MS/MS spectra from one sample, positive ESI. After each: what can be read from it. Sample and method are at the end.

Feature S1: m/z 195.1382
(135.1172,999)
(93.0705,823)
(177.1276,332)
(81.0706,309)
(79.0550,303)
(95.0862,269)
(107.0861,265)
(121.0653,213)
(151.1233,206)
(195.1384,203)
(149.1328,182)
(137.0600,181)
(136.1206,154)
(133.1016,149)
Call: The ion is C12H19O2+. Retention 524 s.
Peak formulas, by exact mass: 195.1384 precursor | 177.1276 C12H17O+ (H2O lost) | 149.1328 C11H17+ (CH2O2 lost) | 137.0600 C8H9O2+ (C4H10 lost) | 135.1172 C10H15+ (C2H4O2 lost) | 133.1016 C10H13+ (C2H6O2 lost) | 121.0653 C8H9O+ (C4H10O lost) | 107.0861 C8H11+ (C4H8O2 lost) | 95.0862 C7H11+ | 93.0705 C7H9+ | 81.0706 C6H9+ | 79.0550 C6H7+

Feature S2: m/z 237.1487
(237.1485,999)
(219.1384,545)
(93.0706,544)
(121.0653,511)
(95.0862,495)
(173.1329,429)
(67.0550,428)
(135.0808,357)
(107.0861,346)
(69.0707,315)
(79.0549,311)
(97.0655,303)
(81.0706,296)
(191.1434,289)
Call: The ion is C14H21O3+. Retention 526 s.
Peak formulas, by exact mass: 237.1485 precursor | 219.1384 C14H19O2+ (H2O lost) | 191.1434 C13H19O+ (CH2O2 lost) | 173.1329 C13H17+ (CH2O2 + H2O lost) | 135.0808 C9H11O+ | 121.0653 C8H9O+ | 107.0861 C8H11+ | 97.0655 C6H9O+ | 95.0862 C7H11+ | 93.0706 C7H9+ | 81.0706 C6H9+ | 79.0549 C6H7+ | 69.0707 C5H9+ | 67.0550 C5H7+

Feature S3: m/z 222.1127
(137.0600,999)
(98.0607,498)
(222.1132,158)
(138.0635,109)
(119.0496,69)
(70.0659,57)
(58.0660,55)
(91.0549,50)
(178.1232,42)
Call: Likely formula C12H15NO3 ([M+H]+, ion C12H16NO3+). Retention 528 s.
Peak formulas, by exact mass: 222.1132 precursor | 178.1232 C11H16NO+ (CO2 lost) | 137.0600 C8H9O2+ (C4H7NO lost) | 119.0496 C8H7O+ | 98.0607 C5H8NO+ | 91.0549 C7H7+ | 70.0659 C4H8N+ | 58.0660 C3H8N+

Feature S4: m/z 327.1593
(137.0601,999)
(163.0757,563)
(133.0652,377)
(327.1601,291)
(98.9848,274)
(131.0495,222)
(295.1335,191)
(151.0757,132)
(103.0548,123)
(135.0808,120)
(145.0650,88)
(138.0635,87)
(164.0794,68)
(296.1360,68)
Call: The ion is C20H23O4+. Retention 530 s.
Peak formulas, by exact mass: 327.1601 precursor | 295.1335 C19H19O3+ (CH4O lost) | 163.0757 C10H11O2+ | 151.0757 C9H11O2+ | 145.0650 C10H9O+ | 137.0601 C8H9O2+ | 135.0808 C9H11O+ | 133.0652 C9H9O+ | 131.0495 C9H7O+ | 103.0548 C8H7+

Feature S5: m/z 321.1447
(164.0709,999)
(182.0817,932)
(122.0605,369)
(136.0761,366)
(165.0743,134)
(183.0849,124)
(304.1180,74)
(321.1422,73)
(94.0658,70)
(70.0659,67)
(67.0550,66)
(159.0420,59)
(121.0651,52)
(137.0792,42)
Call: The ion is C16H21N2O5+. Retention 531 s.
Peak formulas, by exact mass: 321.1422 precursor | 182.0817 C9H12NO3+ | 164.0709 C9H10NO2+ | 136.0761 C8H10NO+ | 122.0605 C7H8NO+ | 121.0651 C8H9O+ | 94.0658 C6H8N+ | 70.0659 C4H8N+ | 67.0550 C5H7+

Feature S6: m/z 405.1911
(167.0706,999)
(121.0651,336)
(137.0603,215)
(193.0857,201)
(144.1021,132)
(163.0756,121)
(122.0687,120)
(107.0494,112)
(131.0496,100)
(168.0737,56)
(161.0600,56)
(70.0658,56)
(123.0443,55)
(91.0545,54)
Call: Likely formula C22H28O7 ([M+H]+, ion C22H29O7+). Retention 532 s.
Peak formulas, by exact mass: 167.0706 C9H11O3+ | 163.0756 C10H11O2+ | 161.0600 C10H9O2+ | 137.0603 C8H9O2+ | 131.0496 C9H7O+ | 123.0443 C7H7O2+ | 121.0651 C8H9O+ | 107.0494 C7H7O+ | 91.0545 C7H7+
Possible structures for C22H28O7 [M+H]+ (probability): COc1cc(CCC(=O)CC(O)CCc2cc(OC)c(O)c(OC)c2)ccc1O 0.24 | COc1cc(CCC2CC(O)CC(c3cc(OC)c(O)c(OC)c3)O2)ccc1O 0.06 | COCC=Cc1ccc(OC(CO)C(OC)c2ccc(O)c(OC)c2)c(OC)c1 0.04 | something else 0.66

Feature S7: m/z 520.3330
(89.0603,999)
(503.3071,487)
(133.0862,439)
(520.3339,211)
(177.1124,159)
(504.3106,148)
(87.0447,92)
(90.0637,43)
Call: C22H46O12, [M+NH4]+: undecaethylene glycol or an isomer (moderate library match). C(COCCOCCO)OCCOCCOCCOCCOCCOCCOCCOCCO. Compound class: Organooxygen compounds. Retention 533 s.
Peak formulas, by exact mass: 520.3339 precursor | 503.3071 C22H47O12+ (NH3 lost) | 177.1124 C8H17O4+ | 133.0862 C6H13O3+ | 89.0603 C4H9O2+ | 87.0447 C4H7O2+

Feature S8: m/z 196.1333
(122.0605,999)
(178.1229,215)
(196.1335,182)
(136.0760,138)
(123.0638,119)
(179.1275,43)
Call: The ion is C11H18NO2+. Retention 536 s.
Peak formulas, by exact mass: 196.1335 precursor | 178.1229 C11H16NO+ (H2O lost) | 136.0760 C8H10NO+ (C3H8O lost) | 122.0605 C7H8NO+ (C4H10O lost)

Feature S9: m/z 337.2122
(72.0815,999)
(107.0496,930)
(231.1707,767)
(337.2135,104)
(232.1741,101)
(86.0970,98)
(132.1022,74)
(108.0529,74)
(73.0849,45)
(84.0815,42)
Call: Likely formula C18H28N2O4 ([M+H]+, ion C18H29N2O4+). Class: Carboxylic acids and derivatives. Retention 536 s.
Peak formulas, by exact mass: 337.2135 precursor | 231.1707 C11H23N2O3+ | 132.1022 C6H14NO2+ | 107.0496 C7H7O+ | 86.0970 C5H12N+ | 84.0815 C5H10N+ | 72.0815 C4H10N+

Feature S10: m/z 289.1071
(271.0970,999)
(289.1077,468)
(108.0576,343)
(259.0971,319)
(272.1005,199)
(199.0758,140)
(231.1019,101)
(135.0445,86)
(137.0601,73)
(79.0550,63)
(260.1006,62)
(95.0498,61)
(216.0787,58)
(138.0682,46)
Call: Likely formula C16H16O5 ([M+H]+, ion C16H17O5+). Class: Benzene and substituted derivatives. Retention 537 s.
Peak formulas, by exact mass: 289.1077 precursor | 271.0970 C16H15O4+ (H2O lost) | 259.0971 C15H15O4+ (CH2O lost) | 231.1019 C14H15O3+ (C2H2O2 lost) | 199.0758 C13H11O2+ (C3H6O3 lost) | 137.0601 C8H9O2+ | 135.0445 C8H7O2+ | 108.0576 C7H8O+• | 95.0498 C6H7O+ | 79.0550 C6H7+

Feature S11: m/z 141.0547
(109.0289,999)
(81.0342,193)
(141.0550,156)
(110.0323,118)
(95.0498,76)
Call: The ion is C7H9O3+. Class: Phenols. Retention 538 s.
Peak formulas, by exact mass: 141.0550 precursor | 109.0289 C6H5O2+ (CH4O lost) | 95.0498 C6H7O+ (CH2O2 lost) | 81.0342 C5H5O+ (C2H4O2 lost)

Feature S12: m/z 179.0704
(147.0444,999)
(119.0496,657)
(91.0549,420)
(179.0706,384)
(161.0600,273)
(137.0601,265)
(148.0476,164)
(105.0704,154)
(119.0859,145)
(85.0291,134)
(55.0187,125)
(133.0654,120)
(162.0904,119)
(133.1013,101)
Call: The ion is C10H11O3+. Retention 539 s.
Peak formulas, by exact mass: 179.0706 precursor | 161.0600 C10H9O2+ (H2O lost) | 147.0444 C9H7O2+ (CH4O lost) | 137.0601 C8H9O2+ (C2H2O lost) | 133.0654 C9H9O+ (CH2O2 lost) | 119.0496 C8H7O+ (C2H4O2 lost) | 105.0704 C8H9+ (C2H2O3 lost) | 91.0549 C7H7+ (C3H4O3 lost) | 85.0291 C4H5O2+ (C6H6O lost) | 55.0187 C3H3O+

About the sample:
Species: Cyrtopodium glutiniferum
MS platform: Q Exactive Plus
Preparation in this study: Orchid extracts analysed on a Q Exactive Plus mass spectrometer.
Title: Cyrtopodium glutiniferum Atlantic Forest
